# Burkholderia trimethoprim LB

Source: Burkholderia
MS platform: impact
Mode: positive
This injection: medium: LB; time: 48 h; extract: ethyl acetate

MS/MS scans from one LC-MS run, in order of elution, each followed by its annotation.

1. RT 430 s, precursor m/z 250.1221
91.0549	4	C7H7+
118.0649	11	C8H8N+
119.0679	2
123.0910	2
144.0809	24	C10H10N+
172.0751	14	C11H10NO+
173.0798	3
250.1222	100	C17H16NO+ precursor
Call: Likely formula C17H15NO ([M+H]+, ion C17H16NO+). (p = 0.89)

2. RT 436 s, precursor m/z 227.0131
128.0496	10	C9H6N+
129.0571	7
130.0649	33	C9H8N+
144.0811	6
155.0604	44
156.0681	89
157.0756	76	C10H9N2+
164.0262	100	C9H7ClN+
165.0298	8
166.0233	22
173.0829	19
179.0604	6
184.0761	13
191.0375	42	C10H8ClN2+
192.0447	52	C10H9ClN2+•
193.0369	12
194.0423	9
227.0138	50	C10H9Cl2N2+ precursor
Call: Likely formula C10H8Cl2N2 ([M+H]+, ion C10H9Cl2N2+). (p = 0.99).
Candidates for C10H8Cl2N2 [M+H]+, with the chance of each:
aminopyrrolnitrin, Nc1c(Cl)cccc1-c1c[nH]cc1Cl 0.61
not listed 0.39

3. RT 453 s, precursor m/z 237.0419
130.0650	16	C9H8N+
131.0722	8
156.0679	12	C10H8N2+•
157.0753	16	C10H9N2+
158.0835	78	C10H10N2+•
159.0867	8
164.0262	11	C9H7ClN+
166.0439	6
176.0258	5	C10H7ClN+
181.0764	5
184.0631	15	C11H8N2O+•
193.0526	100	C10H10ClN2+
194.0557	10
195.0497	19
201.0214	7	C11H6ClN2+
219.0318	20	C11H8ClN2O+
237.0428	11	C11H10ClN2O2+ precursor
Call: Composition C11H10ClN2O2+; not identified further. (p = 1.00)

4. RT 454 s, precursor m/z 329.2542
70.0650	11	C4H8N+
95.0854	4	C7H11+
112.0865	10	C5H10N3+
116.0705	13	C5H10NO2+
130.0973	6	C5H12N3O+
158.0916	18	C6H12N3O2+
175.1197	10	C6H15N4O2+
270.2065	6	C15H28NO3+
329.2549	100	C16H33N4O3+ precursor
Call: Likely formula C16H32N4O3 ([M+H]+, ion C16H33N4O3+). (p = 0.99)

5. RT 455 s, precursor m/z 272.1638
130.0651	3	C9H8N+
144.0807	10	C10H10N+
172.0757	4	C11H10NO+
173.0834	54	C11H11NO+•
174.0903	22
184.0757	6	C12H10NO+
186.0912	16	C12H12NO+
187.0966	3
197.0835	10	C13H11NO+•
198.0908	7	C13H12NO+
202.0862	24	C12H12NO2+
203.0897	3
210.0914	5	C14H12NO+
211.0986	4
224.1071	5	C15H14NO+
254.1539	15	C17H20NO+
256.1696	13
272.1644	100	C17H22NO2+ precursor
Call: Likely formula C17H21NO2 ([M+H]+, ion C17H22NO2+). (p = 0.98).
Candidates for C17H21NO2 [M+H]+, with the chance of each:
HMHQ-N-oxide:db, CCCCC=CCc1c(C)c(O)c2ccccc2[n+]1[O-] 0.11
CCCCC1OC1Cc1[nH]c2ccccc2c(=O)c1C (in silico) 0.03
not listed 0.86

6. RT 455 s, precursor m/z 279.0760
120.0444	9	C7H6NO+
149.0232	9	C8H5O3+
205.0765	100	C14H9N2+
206.0791	15
233.0704	38	C15H9N2O+
234.0741	7
251.0826	7	C15H11N2O2+
261.0662	23	C16H9N2O2+
262.0675	5
279.0768	45	C16H11N2O3+ precursor
Call: Likely formula C16H10N2O3 ([M+H]+, ion C16H11N2O3+). (p = 0.98).
Candidates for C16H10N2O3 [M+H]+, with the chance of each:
1-(furan-3-yl)-9H-pyrido[3,4-b]indole-3-carboxylic acid, O=C(O)c1cc2c([nH]c3ccccc32)c(-c2ccoc2)n1 0.34
Dehydroxymethylflazine, O=C(O)c1cc2c([nH]c3ccccc32)c(-c2ccco2)n1 0.08
11-oxo-5,10-dihydroindolo[3,2-b]quinoline-9-carboxylic acid, O=C(O)c1cccc2c1[nH]c1c(=O)c3ccccc3[nH]c12 0.05
O=C(O)c1ccnc2cc(-c3cc4ccccc4o3)[nH]c12 0.04
not listed 0.49

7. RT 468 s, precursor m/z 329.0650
169.0645	20	C12H9O+
177.0169	10
197.0593	26	C13H9O2+
225.0541	8	C14H9O3+
227.0708	9	C14H11O3+
240.0411	13	C14H8O4+•
253.0509	7
255.0645	17	C15H11O4+
268.0359	5
283.0600	100	C16H11O5+
284.0636	17
296.0316	31
311.0552	39	C17H11O6+
312.0586	7
329.0648	4	C17H13O7+ precursor
Call: Likely formula C17H12O7 ([M+H]+, ion C17H13O7+). (p = 0.95)

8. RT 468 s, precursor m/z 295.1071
120.0443	7	C7H6NO+
239.0831	5
249.0656	100	C15H9N2O2+
250.0698	15
252.1230	6
263.0814	7	C16H11N2O2+
293.1717	4
293.2000	6
295.1079	32	C17H15N2O3+ precursor
Call: Likely formula C17H14N2O3 ([M+H]+, ion C17H15N2O3+). (p = 0.91).
Candidates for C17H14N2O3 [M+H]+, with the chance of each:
CCOC(=O)c1ccccc1-n1cnc2ccccc2c1=O (in silico) 0.13
not listed 0.87

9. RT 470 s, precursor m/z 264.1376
144.0806	15	C10H10N+
145.0867	4
173.0832	92	C11H11NO+•
174.0868	11
264.1381	100	C18H18NO+ precursor
Call: Ion formula probably C18H18NO+. (p = 0.54).
Candidates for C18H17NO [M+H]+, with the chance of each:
3-methyl-2-(2-phenylethyl)-1H-quinolin-4-one, Cc1c(CCc2ccccc2)[nH]c2ccccc2c1=O 0.30
not listed 0.70

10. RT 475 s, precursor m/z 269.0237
130.0653	6	C9H8N+
155.0604	20	C10H7N2+
156.0676	41	C10H8N2+•
157.0734	15
164.0259	50	C9H7ClN+
165.0287	4
166.0228	15
173.0842	6
191.0368	21	C10H8ClN2+
192.0446	38	C10H9ClN2+•
194.0399	7
227.0133	100	C10H9Cl2N2+
228.0173	11
229.0107	45
269.0232	6	C12H11Cl2N2O+ precursor
Call: Likely formula C12H10Cl2N2O ([M+H]+, ion C12H11Cl2N2O+). (p = 0.97).
Candidates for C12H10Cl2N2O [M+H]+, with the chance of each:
CC(=O)Nc1c(Cl)cccc1-c1c[nH]cc1Cl (in silico) 0.12
not listed 0.88

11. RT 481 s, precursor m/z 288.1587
186.0909	17	C12H12NO+
196.0752	5
212.1060	5	C14H14NO+
214.0859	100	C13H12NO2+
215.0893	15
222.2214	5
240.2321	12
268.2269	8
288.1590	23	C17H22NO3+ precursor
Call: Likely formula C17H21NO3 ([M+H]+, ion C17H22NO3+). (p = 0.94)

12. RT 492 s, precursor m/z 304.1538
130.0653	27	C9H8N+
146.0593	13	C9H8NO+
158.0600	85	C10H8NO+
159.0670	31	C10H9NO+•
160.0750	30	C10H10NO+
170.0592	12	C11H8NO+
172.0755	20	C11H10NO+
186.0906	12	C12H12NO+
188.0701	12	C11H10NO2+
190.0280	20
191.0355	18
202.0853	58	C12H12NO2+
226.0056	21
228.1383	100	C15H18NO+
229.1417	16
270.1500	11
270.9672	12
272.9631	10
Call: Likely formula C17H21NO4 ([M+H]+, ion C17H22NO4+). (p = 0.95)

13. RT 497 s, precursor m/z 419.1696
119.0491	100	C8H7O+
120.0524	11
175.0620	7
231.1233	7	C11H19O5+
261.0763	4	C14H13O5+
265.1069	9	C14H17O5+
283.1178	6	C14H19O6+
401.1615	5
Call: Likely formula C22H26O8 ([M+H]+, ion C22H27O8+). (p = 0.90)

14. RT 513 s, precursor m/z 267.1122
92.0496	8	C6H6N+
163.1220	7
167.0727	6	C12H9N+•
168.0810	7	C12H10N+
181.0762	7	C12H9N2+
191.1180	10
195.0561	6	C12H7N2O+
195.0915	50	C13H11N2+
196.0751	22	C13H10NO+
221.0700	6	C14H9N2O+
223.0869	12	C14H11N2O+
223.1219	5	C15H15N2+
238.0750	7
239.0815	26	C14H11N2O2+
241.0966	14	C14H13N2O2+
251.0818	24	C15H11N2O2+
252.0872	6
267.1122	100	C16H15N2O2+ precursor
Call: Composition C16H15N2O2+; not identified further. (p = 0.99)

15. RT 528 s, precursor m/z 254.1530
118.0653	5	C8H8N+
130.0650	6	C9H8N+
144.0806	23	C10H10N+
172.0757	12	C11H10NO+
173.0837	96	C11H11NO+•
174.0878	9
184.0756	23	C12H10NO+
186.0914	12	C12H12NO+
196.0741	8
197.0831	16	C13H11NO+•
198.0913	20	C13H12NO+
210.0916	9	C14H12NO+
212.1066	11	C14H14NO+
224.1065	12	C15H14NO+
225.1125	5
254.1533	100	C17H20NO+ precursor
Call: Composition C17H20NO+; not identified further. (p = 0.99).
Candidates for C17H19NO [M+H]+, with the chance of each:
CCC=CC=CCc1[nH]c2ccccc2c(=O)c1C (in silico) 0.12
CC12CCC(c3c1[nH]c1ccccc1c3=O)C2(C)C 0.04
not listed 0.84

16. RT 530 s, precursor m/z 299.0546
123.0070	6
145.0275	8	C9H5O2+
146.0247	4
147.0444	4	C9H7O2+
173.0840	3
174.0910	9
181.0128	25	C8H5O5+
186.0915	16
223.0379	3
225.0538	4	C14H9O3+
243.0654	5	C14H11O4+
255.0778	3
269.0454	3	C15H9O5+
271.0600	6	C15H11O5+
282.0511	22	C16H10O5+•
283.0555	7
297.0757	22
299.0549	100	C16H11O6+ precursor
Call: Likely formula C16H10O6 ([M+H]+, ion C16H11O6+). (p = 0.95).
Candidates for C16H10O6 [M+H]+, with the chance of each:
Irisone B, O=c1c(-c2ccccc2O)coc2cc3c(c(O)c12)OCO3 0.27
Irilone, O=c1c(-c2ccc(O)cc2)coc2cc3c(c(O)c12)OCO3 0.10
O=c1cc(-c2ccccc2O)oc2cc3c(c(O)c12)OCO3 (in silico) 0.06
not listed 0.57

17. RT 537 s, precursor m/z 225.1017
91.0538	40	C7H7+
104.0488	3	C7H6N+
132.0442	3	C8H6NO+
143.0592	3
167.0606	3	C11H7N2+
169.0759	25	C11H9N2+
179.0605	6	C12H7N2+
205.0749	3
206.0834	46	C14H10N2+•
207.0553	6
207.0909	35	C14H11N2+
208.0955	5
225.1022	100	C14H13N2O+ precursor
Call: Composition C14H13N2O+; not identified further. (p = 1.00)

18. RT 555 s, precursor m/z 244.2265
70.0644	4	C4H8N+
83.0855	5	C6H11+
120.0801	14
154.0743	6
159.0671	14
173.0822	4
174.0549	18
198.2217	100	C13H28N+
199.2239	13
242.1537	12
244.2264	18	C14H30NO2+ precursor
Call: Likely formula C14H29NO2 ([M+H]+, ion C14H30NO2+). (p = 0.98).
Candidates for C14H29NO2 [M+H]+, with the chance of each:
2-Amino-tetradecanoic acid, CCCCCCCCCCCCC(N)C(=O)O 0.41
CC(C)CCCCCCCCCC(N)C(=O)O (in silico) 0.04
not listed 0.55

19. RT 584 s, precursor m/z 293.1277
115.0542	5	C9H7+
129.0566	5	C9H7N+•
130.0649	8	C9H8N+
142.0653	15	C10H8N+
144.0812	7	C10H10N+
149.0223	7
157.0516	29	C10H7NO+•
172.0754	47	C11H10NO+
173.0780	7
190.0864	37	C11H12NO2+
191.0892	6
200.0709	6	C12H10NO2+
218.0817	7
233.1069	8	C16H13N2+
234.0822	5
260.0941	5	C17H12N2O+•
261.1021	30	C17H13N2O+
293.1278	100	C18H17N2O2+ precursor
Call: Likely formula C18H16N2O2 ([M+H]+, ion C18H17N2O2+). (p = 0.95)

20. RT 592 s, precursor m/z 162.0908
77.0376	4	C6H5+
91.0541	11	C7H7+
103.0538	6	C8H7+
106.0649	21	C7H8N+
115.0532	7	C9H7+
117.0568	5
118.0648	16	C8H8N+
119.0720	7
132.0801	5	C9H10N+
134.0960	15	C9H12N+
143.0725	10	C10H9N+•
144.0803	99	C10H10N+
145.0832	11
146.0594	6	C9H8NO+
147.0672	9
162.0909	100	C10H12NO+ precursor
Call: Likely formula C10H11NO ([M+H]+, ion C10H12NO+). (p = 0.99).
Candidates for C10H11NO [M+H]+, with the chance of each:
Dereplicator Identification - Pediculine, CC1C=C(CO)c2ccncc21 0.15
3-methyl-3,4-dihydro-1H-quinolin-2-one, CC1Cc2ccccc2NC1=O 0.03
not listed 0.82

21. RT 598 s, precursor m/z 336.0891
157.0759	9	C10H9N2+
175.0864	8	C10H11N2O+
197.0435	19
255.0912	26	C18H11N2+
280.0635	9	C16H11ClN3+
282.1024	25	C19H12N3+
283.0868	36	C16H14ClN3+•
283.1094	47	C19H13N3+•
284.0940	31
285.0926	15
299.1043	5
300.1126	76	C19H14N3O+
301.1146	10
303.0546	6
318.0789	80	C19H13ClN3+
319.0814	17
320.0761	20
336.0892	100	C19H15ClN3O+ precursor
Call: Likely formula C19H14ClN3O ([M+H]+, ion C19H15ClN3O+). (p = 0.98)

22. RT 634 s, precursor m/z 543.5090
226.2528	100	C15H32N+
227.2563	13
272.2008	52
272.2583	94	C16H34NO2+
273.2054	10
273.2620	13
Call: Composition C32H67N2O4+; not identified further. (p = 0.99)

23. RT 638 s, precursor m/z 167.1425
69.0700	9	C5H9+
79.0542	12	C6H7+
81.0696	23	C6H9+
83.0852	15	C6H11+
91.0541	8	C7H7+
93.0701	23	C7H9+
95.0854	16	C7H11+
97.0642	8	C6H9O+
97.1009	5	C7H13+
107.0856	19	C8H11+
109.1010	12	C8H13+
111.0799	15	C7H11O+
121.1008	10	C9H13+
123.1173	12	C9H15+
125.0967	5	C8H13O+
149.1325	71	C11H17+
150.1361	10
167.1431	100	C11H19O+ precursor
Call: Composition C11H19O+; not identified further. (p = 1.00)

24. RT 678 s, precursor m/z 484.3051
105.0692	6	C8H9+
106.0652	27	C7H8N+
133.1011	8	C10H13+
134.0598	46	C8H8NO+
145.1003	9	C11H13+
149.0957	5	C10H13O+
150.0546	100	C8H8NO2+
151.0571	9
151.1117	9	C10H15O+
159.1169	6	C12H15+
190.0872	7
430.2736	29	C29H36NO2+
431.2754	7
448.2844	70	C29H38NO3+
449.2867	23
466.2942	38	C29H40NO4+
467.2969	16
484.3034	8	C29H42NO5+ precursor
Call: Composition C29H42NO5+; not identified further. (p = 0.92)

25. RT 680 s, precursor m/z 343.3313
70.0651	30	C4H8N+
88.0758	29	C4H10NO+
188.0684	10
296.2950	56	C19H38NO+
325.3208	100	C20H41N2O+
326.3231	20
343.3319	64	C20H43N2O2+ precursor
Call: Likely formula C20H42N2O2 ([M+H]+, ion C20H43N2O2+). (p = 0.94)

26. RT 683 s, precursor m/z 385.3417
84.0807	100	C5H10N+
85.0837	5
129.1023	24	C6H13N2O+
130.0863	39	C6H12NO2+
147.1127	12	C6H15N2O2+
385.3422	85	C22H45N2O3+ precursor
Call: Lys-C16:0, C22H44N2O3, [M+H]+, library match (level 2). SMILES CCCCCCCCCCCCCCCC(=O)NC(CCCCN)C(=O)O Ambiguous: CCCCCCCCCCCCCCCC(=O)NCCCCC(N)C(=O)O fits too.

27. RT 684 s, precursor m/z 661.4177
188.0676	7	C9H11NNaO2+
296.2946	7	C19H38NO+
325.3216	9	C20H41N2O+
342.2044	100	C19H29NNaO3+
343.2059	18
343.3330	14
Call: Composition C38H58N2NaO6+; not identified further. (p = 0.94)

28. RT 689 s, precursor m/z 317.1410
97.1012	7	C7H13+
120.0804	6	C8H10N+
130.0652	9	C9H8N+
157.0759	62	C10H9N2+
158.0828	23
166.0866	5
193.0526	100	C10H10ClN2+
194.0562	10
195.0493	25
317.1414	17	C18H22ClN2O+ precursor
Call: Likely formula C18H21ClN2O ([M+H]+, ion C18H22ClN2O+). (p = 0.97).
Candidates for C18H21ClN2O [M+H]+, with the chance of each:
Cc1cc(Cl)c(NC(=O)CC2CCCCC2)c2cccnc12 (in silico) 0.14
not listed 0.86

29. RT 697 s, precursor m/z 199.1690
79.0543	11	C6H7+
81.0699	27	C6H9+
83.0855	42	C6H11+
93.0698	17	C7H9+
95.0857	24	C7H11+
97.0649	23	C6H9O+
97.1011	41	C7H13+
107.0856	30	C8H11+
109.1009	12	C8H13+
111.0806	23	C7H11O+
121.1012	22	C9H13+
123.1166	10	C9H15+
125.0962	21	C8H13O+
139.1120	11	C9H15O+
163.1482	100	C12H19+
164.1512	11
181.1583	56	C12H21O+
197.1285	21
Call: Composition C12H23O2+; not identified further. (p = 1.00)
